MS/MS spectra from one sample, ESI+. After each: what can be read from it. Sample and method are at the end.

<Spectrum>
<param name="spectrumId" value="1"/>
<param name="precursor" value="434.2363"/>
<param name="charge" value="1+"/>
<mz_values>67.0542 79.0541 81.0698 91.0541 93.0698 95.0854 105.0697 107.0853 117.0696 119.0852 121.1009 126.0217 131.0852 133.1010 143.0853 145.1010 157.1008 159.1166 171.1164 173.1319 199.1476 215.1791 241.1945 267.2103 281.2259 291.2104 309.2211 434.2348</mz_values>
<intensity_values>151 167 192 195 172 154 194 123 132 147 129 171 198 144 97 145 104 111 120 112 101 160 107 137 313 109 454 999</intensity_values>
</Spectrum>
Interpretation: Level 3: related to FA 22:6 amide of taurine, with -H2 (-2.0157 Da). That gives C24H35NO4S ([M+H]+). Suggests two fewer hydrogens (one more ring or double bond). The link is tentative. tR 227 s. Energy setting: 32.
Peak assignments: m/z 79.0541 C6H7+; m/z 91.0541 C7H7+; m/z 93.0698 C7H9+; m/z 95.0854 C7H11+; m/z 105.0697 C8H9+; m/z 107.0853 C8H11+; m/z 117.0696 C9H9+; m/z 119.0852 C9H11+; m/z 126.0217 C2H8NO3S+; m/z 131.0852 C10H11+; m/z 133.1010 C10H13+; m/z 143.0853 C11H11+; m/z 145.1010 C11H13+; m/z 157.1008 C12H13+; m/z 159.1166 C12H15+; m/z 171.1164 C13H15+; m/z 173.1319 C13H17+; m/z 199.1476 C15H19+; m/z 215.1791 C16H23+; m/z 267.2103 C20H27+; m/z 291.2104 C22H27+; m/z 309.2211 C22H29O+; m/z 434.2348 C24H36NO4S+ (precursor)

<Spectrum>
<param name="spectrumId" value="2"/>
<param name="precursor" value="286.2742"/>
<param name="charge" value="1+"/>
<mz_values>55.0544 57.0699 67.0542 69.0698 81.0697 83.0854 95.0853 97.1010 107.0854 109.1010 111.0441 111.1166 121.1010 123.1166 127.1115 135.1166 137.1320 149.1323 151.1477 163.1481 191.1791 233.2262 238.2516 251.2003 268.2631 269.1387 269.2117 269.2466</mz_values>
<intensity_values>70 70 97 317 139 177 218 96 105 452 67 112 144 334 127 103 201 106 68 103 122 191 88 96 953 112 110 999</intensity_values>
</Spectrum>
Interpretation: Ion formula C17H36NO2+; adduct and structure open. Estimated probability 1.00. tR 229 s. Energy setting: 32.
Peak assignments: m/z 55.0544 C4H7+; m/z 57.0699 C4H9+; m/z 67.0542 C5H7+; m/z 69.0698 C5H9+; m/z 81.0697 C6H9+; m/z 83.0854 C6H11+; m/z 95.0853 C7H11+; m/z 97.1010 C7H13+; m/z 107.0854 C8H11+; m/z 109.1010 C8H13+; m/z 111.1166 C8H15+; m/z 127.1115 C8H15O+; m/z 135.1166 C10H15+; m/z 137.1320 C10H17+; m/z 149.1323 C11H17+; m/z 151.1477 C11H19+; m/z 191.1791 C14H23+; m/z 233.2262 C17H29+; m/z 238.2516 C16H32N+; m/z 268.2631 C17H34NO+; m/z 269.2466 C17H33O2+

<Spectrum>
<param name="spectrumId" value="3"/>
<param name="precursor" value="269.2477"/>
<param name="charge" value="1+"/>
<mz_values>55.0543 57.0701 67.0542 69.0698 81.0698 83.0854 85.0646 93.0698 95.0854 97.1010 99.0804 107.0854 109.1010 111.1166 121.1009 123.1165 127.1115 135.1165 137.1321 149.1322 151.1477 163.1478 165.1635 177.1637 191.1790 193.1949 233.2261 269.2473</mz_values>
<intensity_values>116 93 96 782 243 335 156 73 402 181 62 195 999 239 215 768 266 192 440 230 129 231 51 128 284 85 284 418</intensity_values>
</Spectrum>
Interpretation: Ion formula C17H33O2+; adduct and structure open. Estimated probability 1.00. tR 229 s. Energy setting: 32.
Peak assignments: m/z 55.0543 C4H7+; m/z 57.0701 C4H9+; m/z 67.0542 C5H7+; m/z 69.0698 C5H9+; m/z 81.0698 C6H9+; m/z 83.0854 C6H11+; m/z 85.0646 C5H9O+; m/z 93.0698 C7H9+; m/z 95.0854 C7H11+; m/z 97.1010 C7H13+; m/z 99.0804 C6H11O+; m/z 107.0854 C8H11+; m/z 109.1010 C8H13+; m/z 111.1166 C8H15+; m/z 127.1115 C8H15O+; m/z 135.1165 C10H15+; m/z 137.1321 C10H17+; m/z 151.1477 C11H19+; m/z 165.1635 C12H21+; m/z 191.1790 C14H23+; m/z 193.1949 C14H25+; m/z 233.2261 C17H29+; m/z 269.2473 C17H33O2+ (precursor)

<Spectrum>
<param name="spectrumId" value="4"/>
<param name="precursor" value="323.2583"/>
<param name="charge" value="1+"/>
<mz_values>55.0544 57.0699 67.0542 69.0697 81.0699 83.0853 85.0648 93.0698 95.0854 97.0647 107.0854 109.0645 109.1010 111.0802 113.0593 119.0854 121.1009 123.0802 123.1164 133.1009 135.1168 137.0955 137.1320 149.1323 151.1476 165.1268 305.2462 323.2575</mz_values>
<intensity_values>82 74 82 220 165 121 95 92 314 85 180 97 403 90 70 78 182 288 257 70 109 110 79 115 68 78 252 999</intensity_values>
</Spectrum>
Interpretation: Ion formula C20H35O3+; adduct and structure open. Estimated probability 1.00. tR 230 s. Energy setting: 32.
Peak assignments: m/z 55.0544 C4H7+; m/z 57.0699 C4H9+; m/z 67.0542 C5H7+; m/z 69.0697 C5H9+; m/z 81.0699 C6H9+; m/z 83.0853 C6H11+; m/z 85.0648 C5H9O+; m/z 93.0698 C7H9+; m/z 95.0854 C7H11+; m/z 97.0647 C6H9O+; m/z 107.0854 C8H11+; m/z 109.0645 C7H9O+; m/z 109.1010 C8H13+; m/z 111.0802 C7H11O+; m/z 113.0593 C6H9O2+; m/z 119.0854 C9H11+; m/z 133.1009 C10H13+; m/z 135.1168 C10H15+; m/z 137.0955 C9H13O+; m/z 137.1320 C10H17+; m/z 149.1323 C11H17+; m/z 151.1476 C11H19+; m/z 165.1268 C11H17O+; m/z 305.2462 C20H33O2+; m/z 323.2575 C20H35O3+ (precursor)

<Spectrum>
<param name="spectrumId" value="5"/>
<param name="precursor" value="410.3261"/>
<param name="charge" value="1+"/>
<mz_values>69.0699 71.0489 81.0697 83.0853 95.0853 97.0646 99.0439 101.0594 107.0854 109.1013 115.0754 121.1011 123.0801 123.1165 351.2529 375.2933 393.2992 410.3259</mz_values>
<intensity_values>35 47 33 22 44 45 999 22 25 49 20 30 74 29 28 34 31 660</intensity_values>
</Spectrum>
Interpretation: Ion formula C24H44NO4+; adduct and structure open. Estimated probability 0.99. tR 230 s. Energy setting: 32.
Peak assignments: m/z 71.0489 C4H7O+; m/z 95.0853 C7H11+; m/z 97.0646 C6H9O+; m/z 99.0439 C5H7O2+; m/z 109.1013 C8H13+; m/z 410.3259 C24H44NO4+ (precursor)

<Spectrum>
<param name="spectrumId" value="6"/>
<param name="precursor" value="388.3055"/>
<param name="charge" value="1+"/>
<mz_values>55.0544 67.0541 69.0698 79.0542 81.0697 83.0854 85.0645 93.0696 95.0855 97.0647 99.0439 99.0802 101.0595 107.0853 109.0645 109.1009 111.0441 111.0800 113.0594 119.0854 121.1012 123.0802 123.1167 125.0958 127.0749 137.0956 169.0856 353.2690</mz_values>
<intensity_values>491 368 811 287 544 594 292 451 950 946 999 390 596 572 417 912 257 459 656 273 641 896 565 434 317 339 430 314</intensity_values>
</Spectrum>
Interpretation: Likely formula C21H38O5 ([M+NH4]+, ion C21H42NO5+). Estimated probability 0.96. tR 232 s. Energy setting: 32.
Peak assignments: m/z 55.0544 C4H7+; m/z 67.0541 C5H7+; m/z 69.0698 C5H9+; m/z 79.0542 C6H7+; m/z 81.0697 C6H9+; m/z 83.0854 C6H11+; m/z 85.0645 C5H9O+; m/z 93.0696 C7H9+; m/z 95.0855 C7H11+; m/z 97.0647 C6H9O+; m/z 99.0439 C5H7O2+; m/z 99.0802 C6H11O+; m/z 101.0595 C5H9O2+; m/z 107.0853 C8H11+; m/z 109.0645 C7H9O+; m/z 109.1009 C8H13+; m/z 111.0441 C6H7O2+; m/z 111.0800 C7H11O+; m/z 113.0594 C6H9O2+; m/z 119.0854 C9H11+; m/z 125.0958 C8H13O+; m/z 127.0749 C7H11O2+; m/z 137.0956 C9H13O+; m/z 169.0856 C9H13O3+; m/z 353.2690 C21H37O4+

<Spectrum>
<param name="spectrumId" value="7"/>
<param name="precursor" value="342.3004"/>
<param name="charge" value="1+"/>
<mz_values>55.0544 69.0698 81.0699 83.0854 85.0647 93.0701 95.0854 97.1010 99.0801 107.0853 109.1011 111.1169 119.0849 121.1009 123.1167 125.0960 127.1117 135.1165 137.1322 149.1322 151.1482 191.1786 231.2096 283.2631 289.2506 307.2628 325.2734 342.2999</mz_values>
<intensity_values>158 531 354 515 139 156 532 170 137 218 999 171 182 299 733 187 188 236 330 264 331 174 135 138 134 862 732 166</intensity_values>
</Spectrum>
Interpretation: Likely formula C20H36O3 ([M+NH4]+, ion C20H40NO3+). Estimated probability 0.91. tR 232 s. Energy setting: 32.
Peak assignments: m/z 55.0544 C4H7+; m/z 69.0698 C5H9+; m/z 81.0699 C6H9+; m/z 83.0854 C6H11+; m/z 85.0647 C5H9O+; m/z 93.0701 C7H9+; m/z 95.0854 C7H11+; m/z 97.1010 C7H13+; m/z 99.0801 C6H11O+; m/z 107.0853 C8H11+; m/z 109.1011 C8H13+; m/z 111.1169 C8H15+; m/z 119.0849 C9H11+; m/z 125.0960 C8H13O+; m/z 127.1117 C8H15O+; m/z 135.1165 C10H15+; m/z 137.1322 C10H17+; m/z 149.1322 C11H17+; m/z 151.1482 C11H19+; m/z 231.2096 C17H27+; m/z 283.2631 C18H35O2+; m/z 289.2506 C20H33O+; m/z 307.2628 C20H35O2+; m/z 325.2734 C20H37O3+; m/z 342.2999 C20H40NO3+ (precursor)

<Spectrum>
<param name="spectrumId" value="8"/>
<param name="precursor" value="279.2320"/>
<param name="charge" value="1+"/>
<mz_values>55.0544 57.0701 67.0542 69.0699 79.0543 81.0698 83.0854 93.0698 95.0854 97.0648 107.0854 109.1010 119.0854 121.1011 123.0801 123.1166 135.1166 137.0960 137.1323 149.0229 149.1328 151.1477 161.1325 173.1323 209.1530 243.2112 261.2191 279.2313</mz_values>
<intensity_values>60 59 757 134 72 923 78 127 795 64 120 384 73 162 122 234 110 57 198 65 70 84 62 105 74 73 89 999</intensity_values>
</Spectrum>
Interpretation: Ion formula C18H31O2+; adduct and structure open. Class: Fatty Acyls. Estimated probability 1.00. tR 234 s. Energy setting: 32.
Peak assignments: m/z 55.0544 C4H7+; m/z 57.0701 C4H9+; m/z 67.0542 C5H7+; m/z 69.0699 C5H9+; m/z 79.0543 C6H7+; m/z 81.0698 C6H9+; m/z 83.0854 C6H11+; m/z 93.0698 C7H9+; m/z 95.0854 C7H11+; m/z 97.0648 C6H9O+; m/z 107.0854 C8H11+; m/z 109.1010 C8H13+; m/z 119.0854 C9H11+; m/z 135.1166 C10H15+; m/z 137.0960 C9H13O+; m/z 137.1323 C10H17+; m/z 149.1328 C11H17+; m/z 151.1477 C11H19+; m/z 161.1325 C12H17+; m/z 209.1530 C13H21O2+; m/z 243.2112 C18H27+; m/z 261.2191 C18H29O+; m/z 279.2313 C18H31O2+ (precursor)

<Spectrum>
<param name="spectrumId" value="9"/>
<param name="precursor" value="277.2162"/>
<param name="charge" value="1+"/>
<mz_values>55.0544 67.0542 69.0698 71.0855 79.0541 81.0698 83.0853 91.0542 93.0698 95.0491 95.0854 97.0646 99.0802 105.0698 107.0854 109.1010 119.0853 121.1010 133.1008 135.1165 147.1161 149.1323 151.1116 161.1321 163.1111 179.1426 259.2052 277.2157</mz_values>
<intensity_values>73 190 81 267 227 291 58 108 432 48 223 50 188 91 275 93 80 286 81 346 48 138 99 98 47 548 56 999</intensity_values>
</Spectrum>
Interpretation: Ion formula C18H29O2+; adduct and structure open. Estimated probability 1.00. tR 234 s. Energy setting: 32.
Peak assignments: m/z 55.0544 C4H7+; m/z 67.0542 C5H7+; m/z 69.0698 C5H9+; m/z 71.0855 C5H11+; m/z 79.0541 C6H7+; m/z 81.0698 C6H9+; m/z 83.0853 C6H11+; m/z 91.0542 C7H7+; m/z 93.0698 C7H9+; m/z 95.0491 C6H7O+; m/z 95.0854 C7H11+; m/z 97.0646 C6H9O+; m/z 99.0802 C6H11O+; m/z 105.0698 C8H9+; m/z 107.0854 C8H11+; m/z 109.1010 C8H13+; m/z 119.0853 C9H11+; m/z 133.1008 C10H13+; m/z 135.1165 C10H15+; m/z 147.1161 C11H15+; m/z 149.1323 C11H17+; m/z 151.1116 C10H15O+; m/z 161.1321 C12H17+; m/z 163.1111 C11H15O+; m/z 179.1426 C12H19O+; m/z 259.2052 C18H27O+; m/z 277.2157 C18H29O2+ (precursor)

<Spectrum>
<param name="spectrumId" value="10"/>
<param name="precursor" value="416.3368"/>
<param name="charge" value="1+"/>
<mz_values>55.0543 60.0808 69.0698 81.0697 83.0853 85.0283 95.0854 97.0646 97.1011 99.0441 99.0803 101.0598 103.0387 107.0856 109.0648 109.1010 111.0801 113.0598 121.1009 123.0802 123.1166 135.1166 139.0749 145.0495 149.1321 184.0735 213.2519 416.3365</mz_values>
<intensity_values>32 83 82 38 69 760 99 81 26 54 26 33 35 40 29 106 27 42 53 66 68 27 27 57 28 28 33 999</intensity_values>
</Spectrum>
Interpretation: CAR 16:0;O, C23H45NO5, [M+H]+; acylcarnitine by its class-specific fragments. Only the carbons, unsaturation and extra oxygens of the chain are known. tR 235 s. Energy setting: 32.
Peak assignments: m/z 55.0543 C4H7+; m/z 60.0808 C3H10N+; m/z 69.0698 C5H9+; m/z 81.0697 C6H9+; m/z 83.0853 C6H11+; m/z 85.0283 C4H5O2+; m/z 95.0854 C7H11+; m/z 97.0646 C6H9O+; m/z 99.0441 C5H7O2+; m/z 101.0598 C5H9O2+; m/z 103.0387 C4H7O3+; m/z 107.0856 C8H11+; m/z 109.1010 C8H13+; m/z 113.0598 C6H9O2+; m/z 145.0495 C6H9O4+; m/z 416.3365 C23H46NO5+ (precursor)

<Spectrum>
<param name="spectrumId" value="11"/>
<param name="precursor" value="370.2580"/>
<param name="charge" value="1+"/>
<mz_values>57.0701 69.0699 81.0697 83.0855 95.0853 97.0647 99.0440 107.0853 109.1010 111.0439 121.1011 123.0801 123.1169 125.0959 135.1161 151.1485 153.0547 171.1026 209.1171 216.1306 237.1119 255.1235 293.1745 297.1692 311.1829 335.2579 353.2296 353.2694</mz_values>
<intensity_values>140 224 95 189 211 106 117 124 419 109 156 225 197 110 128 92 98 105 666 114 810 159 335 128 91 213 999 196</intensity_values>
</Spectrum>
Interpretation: Best ion formula, uncertain: C20H36NO5+. Another ion of the same compound would help confirm this. Estimated probability 0.82. tR 236 s. Energy setting: 32.
Peak assignments: m/z 57.0701 C4H9+; m/z 69.0699 C5H9+; m/z 81.0697 C6H9+; m/z 83.0855 C6H11+; m/z 95.0853 C7H11+; m/z 97.0647 C6H9O+; m/z 99.0440 C5H7O2+; m/z 107.0853 C8H11+; m/z 109.1010 C8H13+; m/z 111.0439 C6H7O2+; m/z 125.0959 C8H13O+; m/z 135.1161 C10H15+; m/z 151.1485 C11H19+; m/z 153.0547 C8H9O3+; m/z 209.1171 C12H17O3+; m/z 255.1235 C13H19O5+; m/z 293.1745 C17H25O4+; m/z 297.1692 C16H25O5+; m/z 311.1829 C17H27O5+; m/z 353.2296 C20H33O5+

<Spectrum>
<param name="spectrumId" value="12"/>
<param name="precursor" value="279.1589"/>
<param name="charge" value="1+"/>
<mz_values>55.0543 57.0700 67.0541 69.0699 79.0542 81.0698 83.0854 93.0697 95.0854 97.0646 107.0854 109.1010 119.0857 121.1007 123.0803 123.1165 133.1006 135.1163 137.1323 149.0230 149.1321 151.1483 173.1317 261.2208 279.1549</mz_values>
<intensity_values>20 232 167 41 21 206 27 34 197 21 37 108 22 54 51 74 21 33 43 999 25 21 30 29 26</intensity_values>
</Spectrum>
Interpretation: [M+H]+ of C16H22O4. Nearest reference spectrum Dibutyl phthalate, CCCCOC(=O)c1ccccc1C(=O)OCCCC; the fit is partial, so an isomer is as likely. (Benzenoids > Benzene and substituted derivatives). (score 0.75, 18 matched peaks). tR 238 s. Energy setting: 32.
Peak assignments: m/z 55.0543 C4H7+; m/z 67.0541 C5H7+; m/z 69.0699 C5H9+; m/z 81.0698 C6H9+; m/z 93.0697 C7H9+; m/z 95.0854 C7H11+; m/z 109.1010 C8H13+; m/z 119.0857 C9H11+; m/z 133.1006 C10H13+; m/z 135.1163 C10H15+; m/z 137.1323 C10H17+; m/z 149.0230 C8H5O3+

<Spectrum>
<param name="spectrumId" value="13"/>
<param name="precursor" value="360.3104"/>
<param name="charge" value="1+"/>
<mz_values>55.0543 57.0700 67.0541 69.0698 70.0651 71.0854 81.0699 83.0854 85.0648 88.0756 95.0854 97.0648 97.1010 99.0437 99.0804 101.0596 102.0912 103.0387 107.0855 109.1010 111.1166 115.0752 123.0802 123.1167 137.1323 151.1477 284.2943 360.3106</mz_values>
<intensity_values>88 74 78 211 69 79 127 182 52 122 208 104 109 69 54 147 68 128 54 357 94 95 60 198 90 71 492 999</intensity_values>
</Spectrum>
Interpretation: Ion formula C20H42NO4+; adduct and structure open. Another ion of the same compound would help confirm this. Estimated probability 0.93. tR 240 s. Energy setting: 32.
Peak assignments: m/z 55.0543 C4H7+; m/z 57.0700 C4H9+; m/z 67.0541 C5H7+; m/z 69.0698 C5H9+; m/z 70.0651 C4H8N+; m/z 71.0854 C5H11+; m/z 81.0699 C6H9+; m/z 83.0854 C6H11+; m/z 85.0648 C5H9O+; m/z 88.0756 C4H10NO+; m/z 95.0854 C7H11+; m/z 97.0648 C6H9O+; m/z 97.1010 C7H13+; m/z 99.0437 C5H7O2+; m/z 99.0804 C6H11O+; m/z 101.0596 C5H9O2+; m/z 102.0912 C5H12NO+; m/z 103.0387 C4H7O3+; m/z 107.0855 C8H11+; m/z 109.1010 C8H13+; m/z 111.1166 C8H15+; m/z 115.0752 C6H11O2+; m/z 137.1323 C10H17+; m/z 151.1477 C11H19+; m/z 284.2943 C18H38NO+; m/z 360.3106 C20H42NO4+ (precursor)

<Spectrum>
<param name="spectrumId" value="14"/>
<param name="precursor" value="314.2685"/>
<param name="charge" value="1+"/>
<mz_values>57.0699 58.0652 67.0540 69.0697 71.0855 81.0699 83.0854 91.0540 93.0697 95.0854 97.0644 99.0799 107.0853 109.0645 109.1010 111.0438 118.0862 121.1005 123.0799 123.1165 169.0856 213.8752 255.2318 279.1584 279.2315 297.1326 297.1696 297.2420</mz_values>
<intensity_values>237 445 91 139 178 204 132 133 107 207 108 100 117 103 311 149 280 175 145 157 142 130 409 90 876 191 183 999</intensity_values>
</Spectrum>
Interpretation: Ion formula C18H36NO3+; adduct and structure open. Estimated probability 1.00. tR 240 s. Energy setting: 32.
Peak assignments: m/z 57.0699 C4H9+; m/z 67.0540 C5H7+; m/z 69.0697 C5H9+; m/z 71.0855 C5H11+; m/z 81.0699 C6H9+; m/z 83.0854 C6H11+; m/z 91.0540 C7H7+; m/z 93.0697 C7H9+; m/z 95.0854 C7H11+; m/z 97.0644 C6H9O+; m/z 99.0799 C6H11O+; m/z 107.0853 C8H11+; m/z 109.0645 C7H9O+; m/z 109.1010 C8H13+; m/z 111.0438 C6H7O2+; m/z 169.0856 C9H13O3+; m/z 255.2318 C16H31O2+; m/z 279.2315 C18H31O2+; m/z 297.2420 C18H33O3+

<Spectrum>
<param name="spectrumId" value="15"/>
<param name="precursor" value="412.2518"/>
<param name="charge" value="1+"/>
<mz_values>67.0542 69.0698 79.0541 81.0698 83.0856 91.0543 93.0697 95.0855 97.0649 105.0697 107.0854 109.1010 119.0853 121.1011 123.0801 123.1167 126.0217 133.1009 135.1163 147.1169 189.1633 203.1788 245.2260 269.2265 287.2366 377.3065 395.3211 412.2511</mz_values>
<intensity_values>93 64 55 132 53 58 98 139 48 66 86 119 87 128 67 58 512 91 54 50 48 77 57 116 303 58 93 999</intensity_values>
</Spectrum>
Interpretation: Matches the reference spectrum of FA 20:4 amide of taurine: C22H37NO4S, ion [M+H]+. Compound class: N-acyl amide. tR 240 s. Energy setting: 32.
Peak assignments: m/z 67.0542 C5H7+; m/z 69.0698 C5H9+; m/z 79.0541 C6H7+; m/z 81.0698 C6H9+; m/z 83.0856 C6H11+; m/z 91.0543 C7H7+; m/z 93.0697 C7H9+; m/z 95.0855 C7H11+; m/z 105.0697 C8H9+; m/z 107.0854 C8H11+; m/z 109.1010 C8H13+; m/z 119.0853 C9H11+; m/z 126.0217 C2H8NO3S+; m/z 133.1009 C10H13+; m/z 135.1163 C10H15+; m/z 147.1169 C11H15+; m/z 189.1633 C14H21+; m/z 203.1788 C15H23+; m/z 245.2260 C18H29+; m/z 269.2265 C20H29+; m/z 287.2366 C20H31O+; m/z 412.2511 C22H38NO4S+ (precursor)

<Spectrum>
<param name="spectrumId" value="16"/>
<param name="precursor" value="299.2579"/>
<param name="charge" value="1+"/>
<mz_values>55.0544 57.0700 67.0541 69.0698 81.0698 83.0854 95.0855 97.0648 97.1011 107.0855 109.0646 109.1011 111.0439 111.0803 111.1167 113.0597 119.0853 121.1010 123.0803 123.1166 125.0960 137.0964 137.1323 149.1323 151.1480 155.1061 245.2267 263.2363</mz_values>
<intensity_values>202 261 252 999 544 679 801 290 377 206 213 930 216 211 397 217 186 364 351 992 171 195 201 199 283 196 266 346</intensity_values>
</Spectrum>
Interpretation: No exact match. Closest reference: FA 16:1 ([M+H]+ 255.2319), shifted by +44.0262 (+C2H4O). That gives C18H34O3 ([M+H]+). Treat the relationship as a lead only. tR 240 s. Energy setting: 32.
Peak assignments: m/z 55.0544 C4H7+; m/z 57.0700 C4H9+; m/z 67.0541 C5H7+; m/z 69.0698 C5H9+; m/z 81.0698 C6H9+; m/z 83.0854 C6H11+; m/z 95.0855 C7H11+; m/z 97.0648 C6H9O+; m/z 97.1011 C7H13+; m/z 107.0855 C8H11+; m/z 109.1011 C8H13+; m/z 111.0803 C7H11O+; m/z 111.1167 C8H15+; m/z 113.0597 C6H9O2+; m/z 125.0960 C8H13O+; m/z 137.0964 C9H13O+; m/z 137.1323 C10H17+; m/z 149.1323 C11H17+; m/z 151.1480 C11H19+; m/z 155.1061 C9H15O2+

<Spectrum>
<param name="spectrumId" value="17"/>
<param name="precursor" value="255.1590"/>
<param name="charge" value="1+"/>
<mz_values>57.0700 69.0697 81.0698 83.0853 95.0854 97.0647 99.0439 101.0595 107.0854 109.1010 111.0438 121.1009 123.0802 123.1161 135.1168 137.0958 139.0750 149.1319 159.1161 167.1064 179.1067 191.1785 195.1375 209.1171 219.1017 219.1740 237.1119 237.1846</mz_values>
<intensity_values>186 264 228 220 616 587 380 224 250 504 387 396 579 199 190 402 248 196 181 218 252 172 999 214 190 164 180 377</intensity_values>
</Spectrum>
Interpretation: Ion formula C14H23O4+; adduct and structure open. Another ion of the same compound would help confirm this. Estimated probability 0.98. tR 241 s. Energy setting: 32.
Peak assignments: m/z 57.0700 C4H9+; m/z 69.0697 C5H9+; m/z 81.0698 C6H9+; m/z 83.0853 C6H11+; m/z 95.0854 C7H11+; m/z 97.0647 C6H9O+; m/z 99.0439 C5H7O2+; m/z 101.0595 C5H9O2+; m/z 107.0854 C8H11+; m/z 109.1010 C8H13+; m/z 111.0438 C6H7O2+; m/z 135.1168 C10H15+; m/z 137.0958 C9H13O+; m/z 139.0750 C8H11O2+; m/z 149.1319 C11H17+; m/z 159.1161 C12H15+; m/z 167.1064 C10H15O2+; m/z 179.1067 C11H15O2+; m/z 195.1375 C12H19O2+; m/z 209.1171 C12H17O3+

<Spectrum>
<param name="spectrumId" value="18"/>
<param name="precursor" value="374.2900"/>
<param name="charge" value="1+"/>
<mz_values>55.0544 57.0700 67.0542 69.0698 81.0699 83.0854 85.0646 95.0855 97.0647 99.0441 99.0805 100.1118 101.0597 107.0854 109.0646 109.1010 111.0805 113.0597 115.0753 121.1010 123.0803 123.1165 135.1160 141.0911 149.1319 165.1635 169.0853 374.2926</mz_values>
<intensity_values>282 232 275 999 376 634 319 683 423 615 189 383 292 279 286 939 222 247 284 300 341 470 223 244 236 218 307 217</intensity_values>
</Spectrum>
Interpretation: Ion formula C20H40NO5+; adduct and structure open. Estimated probability 1.00. tR 242 s. Energy setting: 32.
Peak assignments: m/z 55.0544 C4H7+; m/z 57.0700 C4H9+; m/z 67.0542 C5H7+; m/z 69.0698 C5H9+; m/z 81.0699 C6H9+; m/z 83.0854 C6H11+; m/z 85.0646 C5H9O+; m/z 95.0855 C7H11+; m/z 97.0647 C6H9O+; m/z 99.0441 C5H7O2+; m/z 99.0805 C6H11O+; m/z 101.0597 C5H9O2+; m/z 107.0854 C8H11+; m/z 109.0646 C7H9O+; m/z 109.1010 C8H13+; m/z 111.0805 C7H11O+; m/z 113.0597 C6H9O2+; m/z 115.0753 C6H11O2+; m/z 135.1160 C10H15+; m/z 141.0911 C8H13O2+; m/z 149.1319 C11H17+; m/z 165.1635 C12H21+; m/z 169.0853 C9H13O3+; m/z 374.2926 C20H40NO5+ (precursor)

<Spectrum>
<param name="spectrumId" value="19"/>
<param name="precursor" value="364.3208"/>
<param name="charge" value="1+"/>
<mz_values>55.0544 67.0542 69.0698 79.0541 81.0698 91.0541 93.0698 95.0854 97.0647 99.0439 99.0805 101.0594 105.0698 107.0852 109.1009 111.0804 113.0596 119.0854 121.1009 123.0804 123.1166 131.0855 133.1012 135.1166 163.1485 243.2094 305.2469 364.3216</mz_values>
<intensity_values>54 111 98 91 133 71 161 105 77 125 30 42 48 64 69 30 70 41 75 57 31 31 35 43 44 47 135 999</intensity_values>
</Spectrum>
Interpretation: Likely formula C23H42NO2 ([M]+, ion C23H42NO2+). Class: Organonitrogen compounds. Estimated probability 0.90. tR 243 s. Energy setting: 32.
Peak assignments: m/z 55.0544 C4H7+; m/z 67.0542 C5H7+; m/z 69.0698 C5H9+; m/z 79.0541 C6H7+; m/z 81.0698 C6H9+; m/z 91.0541 C7H7+; m/z 93.0698 C7H9+; m/z 95.0854 C7H11+; m/z 97.0647 C6H9O+; m/z 99.0439 C5H7O2+; m/z 99.0805 C6H11O+; m/z 101.0594 C5H9O2+; m/z 105.0698 C8H9+; m/z 107.0852 C8H11+; m/z 109.1009 C8H13+; m/z 111.0804 C7H11O+; m/z 113.0596 C6H9O2+; m/z 119.0854 C9H11+; m/z 131.0855 C10H11+; m/z 133.1012 C10H13+; m/z 135.1166 C10H15+; m/z 163.1485 C12H19+; m/z 305.2469 C20H33O2+; m/z 364.3216 C23H42NO2+ (precursor)

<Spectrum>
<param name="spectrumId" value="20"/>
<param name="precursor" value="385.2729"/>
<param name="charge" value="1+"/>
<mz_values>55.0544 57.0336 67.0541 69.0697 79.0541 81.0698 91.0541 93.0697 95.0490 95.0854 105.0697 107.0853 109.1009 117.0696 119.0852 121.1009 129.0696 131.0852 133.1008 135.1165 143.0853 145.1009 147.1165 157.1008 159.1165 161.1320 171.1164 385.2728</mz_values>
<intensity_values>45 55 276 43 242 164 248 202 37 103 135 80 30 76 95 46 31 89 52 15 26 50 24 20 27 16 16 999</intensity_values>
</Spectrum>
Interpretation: Ion formula C25H37O3+; adduct and structure open. Estimated probability 0.99. tR 243 s. Energy setting: 32.
Peak assignments: m/z 55.0544 C4H7+; m/z 57.0336 C3H5O+; m/z 67.0541 C5H7+; m/z 69.0697 C5H9+; m/z 79.0541 C6H7+; m/z 81.0698 C6H9+; m/z 91.0541 C7H7+; m/z 93.0697 C7H9+; m/z 95.0490 C6H7O+; m/z 95.0854 C7H11+; m/z 105.0697 C8H9+; m/z 107.0853 C8H11+; m/z 109.1009 C8H13+; m/z 117.0696 C9H9+; m/z 119.0852 C9H11+; m/z 129.0696 C10H9+; m/z 131.0852 C10H11+; m/z 133.1008 C10H13+; m/z 135.1165 C10H15+; m/z 143.0853 C11H11+; m/z 145.1009 C11H13+; m/z 147.1165 C11H15+; m/z 157.1008 C12H13+; m/z 159.1165 C12H15+; m/z 161.1320 C12H17+; m/z 171.1164 C13H15+; m/z 385.2728 C25H37O3+ (precursor)

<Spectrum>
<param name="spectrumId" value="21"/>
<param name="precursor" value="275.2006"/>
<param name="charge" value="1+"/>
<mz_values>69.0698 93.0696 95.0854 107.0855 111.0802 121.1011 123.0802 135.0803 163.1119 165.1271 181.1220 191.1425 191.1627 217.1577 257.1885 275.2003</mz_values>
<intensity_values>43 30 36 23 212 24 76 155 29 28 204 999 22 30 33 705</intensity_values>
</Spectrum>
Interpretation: Ion formula C18H27O2+; adduct and structure open. Estimated probability 1.00. tR 244 s. Energy setting: 32.
Peak assignments: m/z 69.0698 C5H9+; m/z 111.0802 C7H11O+; m/z 135.0803 C9H11O+; m/z 181.1220 C11H17O2+; m/z 191.1425 C13H19O+; m/z 275.2003 C18H27O2+ (precursor)

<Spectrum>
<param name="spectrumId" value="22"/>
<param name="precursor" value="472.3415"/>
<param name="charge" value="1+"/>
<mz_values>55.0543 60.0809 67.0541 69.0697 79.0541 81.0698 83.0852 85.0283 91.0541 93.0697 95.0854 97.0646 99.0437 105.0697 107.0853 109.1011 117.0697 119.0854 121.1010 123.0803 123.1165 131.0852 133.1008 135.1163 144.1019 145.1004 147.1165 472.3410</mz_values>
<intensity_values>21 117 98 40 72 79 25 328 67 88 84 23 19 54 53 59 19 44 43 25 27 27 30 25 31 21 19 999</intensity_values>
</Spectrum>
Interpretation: Ion formula C29H46NO4+; adduct and structure open. Class: Fatty Acyls. Estimated probability 1.00. tR 244 s. Energy setting: 32.
Peak assignments: m/z 55.0543 C4H7+; m/z 60.0809 C3H10N+; m/z 67.0541 C5H7+; m/z 69.0697 C5H9+; m/z 79.0541 C6H7+; m/z 81.0698 C6H9+; m/z 83.0852 C6H11+; m/z 85.0283 C4H5O2+; m/z 91.0541 C7H7+; m/z 93.0697 C7H9+; m/z 95.0854 C7H11+; m/z 97.0646 C6H9O+; m/z 99.0437 C5H7O2+; m/z 105.0697 C8H9+; m/z 107.0853 C8H11+; m/z 109.1011 C8H13+; m/z 117.0697 C9H9+; m/z 119.0854 C9H11+; m/z 131.0852 C10H11+; m/z 133.1008 C10H13+; m/z 135.1163 C10H15+; m/z 144.1019 C7H14NO2+; m/z 145.1004 C11H13+; m/z 147.1165 C11H15+; m/z 472.3410 C29H46NO4+ (precursor)

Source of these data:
Organism: Mus musculus
Mass spectrometer: Thermo Q Exactive HF hybrid Orbitrap
Material: liver
Medium: standard chow diet
Project: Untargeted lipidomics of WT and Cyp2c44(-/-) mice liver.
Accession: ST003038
